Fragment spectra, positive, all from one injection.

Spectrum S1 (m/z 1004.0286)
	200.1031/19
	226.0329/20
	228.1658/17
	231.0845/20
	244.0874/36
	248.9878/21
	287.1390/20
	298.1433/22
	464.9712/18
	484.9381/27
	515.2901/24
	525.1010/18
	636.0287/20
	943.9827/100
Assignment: Unknown. Eluted at 5.8 min.

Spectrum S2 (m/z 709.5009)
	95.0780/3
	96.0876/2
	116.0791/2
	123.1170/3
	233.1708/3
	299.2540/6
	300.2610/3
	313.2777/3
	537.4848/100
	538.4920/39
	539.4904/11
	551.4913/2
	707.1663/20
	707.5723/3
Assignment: Ion formula probably C37H74O10P+. Eluted at 8.7 min.
Peaks:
  299.2540 C18H35O3+
  537.4848 C34H65O4+

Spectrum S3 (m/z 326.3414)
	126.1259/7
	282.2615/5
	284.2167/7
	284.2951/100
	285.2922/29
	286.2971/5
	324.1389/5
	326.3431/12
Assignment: Ion C21H44NO+, likely [M+H]+ of C21H43NO; structure open. Likely class: Fatty Acyls. Eluted at 8.5 min.
Peaks:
  126.1259 C8H16N+
  284.2951 C18H38NO+
  326.3431 precursor
Structure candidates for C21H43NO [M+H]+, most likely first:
  N-propan-2-yloctadecanamide, CCCCCCCCCCCCCCCCCC(=O)NC(C)C 0.33
  16-methyl-N-propan-2-ylheptadecanamide, CC(C)CCCCCCCCCCCCCCC(=O)NC(C)C 0.03
  something else 0.64

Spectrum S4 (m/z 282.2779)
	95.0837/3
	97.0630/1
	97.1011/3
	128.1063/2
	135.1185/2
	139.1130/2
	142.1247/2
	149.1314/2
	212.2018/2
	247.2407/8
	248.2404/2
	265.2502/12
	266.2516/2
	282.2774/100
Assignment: Ion formula C18H36NO+; adduct and structure open. Eluted at 7.3 min.
Peaks:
  95.0837 C7H11+
  97.0630 C6H9O+
  97.1011 C7H13+
  128.1063 C7H14NO+
  139.1130 C9H15O+
  149.1314 C11H17+
  212.2018 C13H26NO+
  247.2407 C18H31+
  265.2502 C18H33O+
  282.2774 precursor

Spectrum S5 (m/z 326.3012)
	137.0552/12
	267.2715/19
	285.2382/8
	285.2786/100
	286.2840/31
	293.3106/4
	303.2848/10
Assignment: Ion formula C20H40NO2+; adduct and structure open. Eluted at 8.2 min.
Peaks:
  285.2786 C18H37O2+

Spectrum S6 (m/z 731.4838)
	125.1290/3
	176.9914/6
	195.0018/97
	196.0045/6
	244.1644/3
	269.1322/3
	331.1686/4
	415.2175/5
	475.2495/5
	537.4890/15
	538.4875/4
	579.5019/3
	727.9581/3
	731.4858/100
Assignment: Ion C37H73NaO10P+, likely [M+Na]+ of C37H73O10P; structure open. Likely class: Glycerophospholipids. Eluted at 9.7 min.
Peaks:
  176.9914 C3H7NaO5P+
  195.0018 C3H9NaO6P+
  415.2175 C19H37NaO6P+
  731.4858 precursor

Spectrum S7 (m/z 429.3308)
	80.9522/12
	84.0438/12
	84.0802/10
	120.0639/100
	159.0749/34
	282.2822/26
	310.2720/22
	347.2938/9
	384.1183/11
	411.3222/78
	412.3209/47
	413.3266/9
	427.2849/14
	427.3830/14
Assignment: Ion C23H45N2O5+, likely [M+H]+ of C23H44N2O5; structure open. Likely class: Carboxylic acids and derivatives. Eluted at 6.6 min.
Peaks:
  84.0438 C4H6NO+
  84.0802 C5H10N+
  120.0639 C4H10NO3+
  159.0749 C6H11N2O3+
  310.2720 C19H36NO2+
  411.3222 C23H43N2O4+

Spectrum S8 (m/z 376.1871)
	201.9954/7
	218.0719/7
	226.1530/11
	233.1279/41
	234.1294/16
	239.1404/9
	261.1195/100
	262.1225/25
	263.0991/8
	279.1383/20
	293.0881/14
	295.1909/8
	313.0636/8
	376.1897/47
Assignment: Ion C19H26N3O5+, likely [M+H]+ of C19H25N3O5; structure open. Eluted at 1.9 min.
Peaks:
  226.1530 C11H20N3O2+
  233.1279 C13H17N2O2+
  261.1195 C14H17N2O3+
  263.0991 C13H15N2O4+
  376.1897 precursor
Structure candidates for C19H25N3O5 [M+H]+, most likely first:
  Pro-Tyr-Pro, O=C(NC(Cc1ccc(O)cc1)C(=O)N1CCCC1C(=O)O)C1CCCN1 0.34
  NC(Cc1ccc(OC(=O)C2CCCN2)cc1)C(=O)OC(=O)C1CCCN1 0.18
  Tyr-Pro-Pro, NC(Cc1ccc(O)cc1)C(=O)N1CCCC1C(=O)N1CCCC1C(=O)O 0.03
  something else 0.45

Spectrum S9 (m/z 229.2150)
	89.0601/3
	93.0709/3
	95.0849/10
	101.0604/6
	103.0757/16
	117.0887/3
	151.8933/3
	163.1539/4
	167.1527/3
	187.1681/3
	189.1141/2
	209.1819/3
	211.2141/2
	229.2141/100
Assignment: Ion C14H29O2+, likely [M+H]+ of C14H28O2; structure open. Eluted at 7.0 min.
Peaks:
  93.0709 C7H9+
  95.0849 C7H11+
  101.0604 C5H9O2+
  103.0757 C5H11O2+
  117.0887 C6H13O2+
  187.1681 C11H23O2+
  229.2141 precursor
Structure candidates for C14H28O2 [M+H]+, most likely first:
  Ethyl dodecanoate, CCCCCCCCCCCC(=O)OCC 0.36
  Methyl tridecanoate, CCCCCCCCCCCCC(=O)OC 0.12
  Dodecyl acetate, CCCCCCCCCCCCOC(C)=O 0.08
  something else 0.44

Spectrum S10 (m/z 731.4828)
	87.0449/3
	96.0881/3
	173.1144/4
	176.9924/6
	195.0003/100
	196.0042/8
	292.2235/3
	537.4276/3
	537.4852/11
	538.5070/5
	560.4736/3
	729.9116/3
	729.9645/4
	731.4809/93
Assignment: Ion C37H73NaO10P+, likely [M+Na]+ of C37H73O10P; structure open. Likely class: Glycerophospholipids. Eluted at 9.2 min.

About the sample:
Source: Staphylococcus aureus
Instrument: maXis
Preparation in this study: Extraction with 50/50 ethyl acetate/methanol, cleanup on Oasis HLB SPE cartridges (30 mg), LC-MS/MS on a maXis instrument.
Sample metadata: extract: ethyl acetate/methanol 50/50, SPE Oasis HLB; material: bacterial isolate extract; clinical group: atopic dermatitis
Project: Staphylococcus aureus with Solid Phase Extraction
